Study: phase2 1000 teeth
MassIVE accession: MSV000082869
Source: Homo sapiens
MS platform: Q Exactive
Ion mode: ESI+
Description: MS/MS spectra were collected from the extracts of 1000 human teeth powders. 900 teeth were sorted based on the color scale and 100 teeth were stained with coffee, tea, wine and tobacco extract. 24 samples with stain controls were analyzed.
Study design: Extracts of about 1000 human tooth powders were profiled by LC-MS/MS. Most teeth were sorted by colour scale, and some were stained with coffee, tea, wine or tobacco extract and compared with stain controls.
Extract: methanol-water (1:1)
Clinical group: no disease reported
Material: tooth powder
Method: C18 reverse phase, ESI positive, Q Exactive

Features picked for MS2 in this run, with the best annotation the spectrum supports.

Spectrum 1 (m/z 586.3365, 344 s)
[277.1429, 11][C16H21O4+] [209.1171, 5][C12H17O3+] [191.1064, 30][C12H15O2+] [173.0959, 19][C12H13O+] [161.0960, 9][C11H13O+] [143.1065, 68][C8H15O2+] [143.0702, 100][C7H11O3+] [135.0803, 10][C9H11O+] [125.0960, 6][C8H13O+] [113.0596, 9][C6H9O2+] [97.1011, 21][C7H13+]
Annotation: Ion C33H48NO8+, likely [M+NH4]+ of C33H44O8; structure open. Likely class: Benzene and substituted derivatives.

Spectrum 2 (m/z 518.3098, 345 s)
[291.1582, 45][C17H23O4+] [251.1637, 81][C15H23O3+] [205.1219, 4][C13H17O2+] [161.0958, 9][C11H13O+] [135.0801, 30][C9H11O+] [117.0908, 59][C6H13O2+] [113.0595, 100][C6H9O2+] [89.0596, 7]
Annotation: Tentative composition C29H44NO7+.

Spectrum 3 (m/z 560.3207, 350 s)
[291.1583, 9][C17H23O4+] [205.1221, 21][C13H17O2+] [161.0959, 15][C11H13O+] [135.0802, 8][C9H11O+] [113.0595, 100][C6H9O2+]
Annotation: Ion formula C31H46NO8+; adduct and structure open.

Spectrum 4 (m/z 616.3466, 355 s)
[616.3474, 8][C34H50NO9+ (precursor)] [335.1847, 10][C19H27O5+] [291.1584, 27][C17H23O4+] [205.1222, 6][C13H17O2+] [161.0962, 6][C11H13O+] [135.0802, 7][C9H11O+] [113.0596, 100][C6H9O2+]
Annotation: Ion C34H50NO9+, likely [M+NH4]+ of C34H46O9; structure open. Likely class: Benzene and substituted derivatives.
Chance of each structure for C34H46O9 [M+NH4]+: 0.13 C#CCOCCOCCOCCOc1ccc(C(C)(C)c2ccc(OCCOCCOCCOC(=O)C(=C)C)cc2)cc1 (in silico); 0.87 not listed

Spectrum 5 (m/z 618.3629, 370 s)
[351.2165, 5][C20H31O5+] [335.1844, 4][C19H27O5+] [307.1896, 14][C18H27O4+] [291.1584, 17][C17H23O4+] [135.0802, 6][C9H11O+] [129.0908, 100][C7H13O2+] [113.0595, 66][C6H9O2+]
Annotation: Ion C34H52NO9+, likely [M+NH4]+ of C34H48O9; structure open. Likely class: Benzene and substituted derivatives.

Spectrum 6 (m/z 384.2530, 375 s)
[384.2530, 16][C24H34NO3+ (precursor)] [205.1586, 100][C14H21O+] [192.1017, 86][C11H14NO2+] [177.1272, 8][C12H17O+] [164.0703, 7][C9H10NO2+]
Annotation: Ion C24H34NO3+, likely [M+H]+ of C24H33NO3; structure open.

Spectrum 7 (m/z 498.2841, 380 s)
[498.2838, 54][C29H40NO6+ (precursor)] [470.2532, 99][C27H36NO6+] [452.2426, 100][C27H34NO5+] [380.2216, 70][C24H30NO3+] [266.1383, 16][C14H20NO4+] [220.0967, 20][C12H14NO3+] [161.1323, 83][C12H17+] [159.1168, 20][C12H15+] [133.1010, 45][C10H13+] [119.0854, 27][C9H11+] [105.0698, 29][C8H9+] [91.0541, 27][C7H7+] [81.0700, 31][C6H9+] [79.0543, 14][C6H7+]
Annotation: Ion formula C29H40NO6+; adduct and structure open.

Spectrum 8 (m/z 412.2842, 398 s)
[412.2837, 58][C26H38NO3+ (precursor)] [356.2217, 9][C22H30NO3+] [206.1173, 100][C12H16NO2+] [178.0860, 26][C10H12NO2+]
Annotation: Ion C26H38NO3+, likely [M+H]+ of C26H37NO3; structure open.
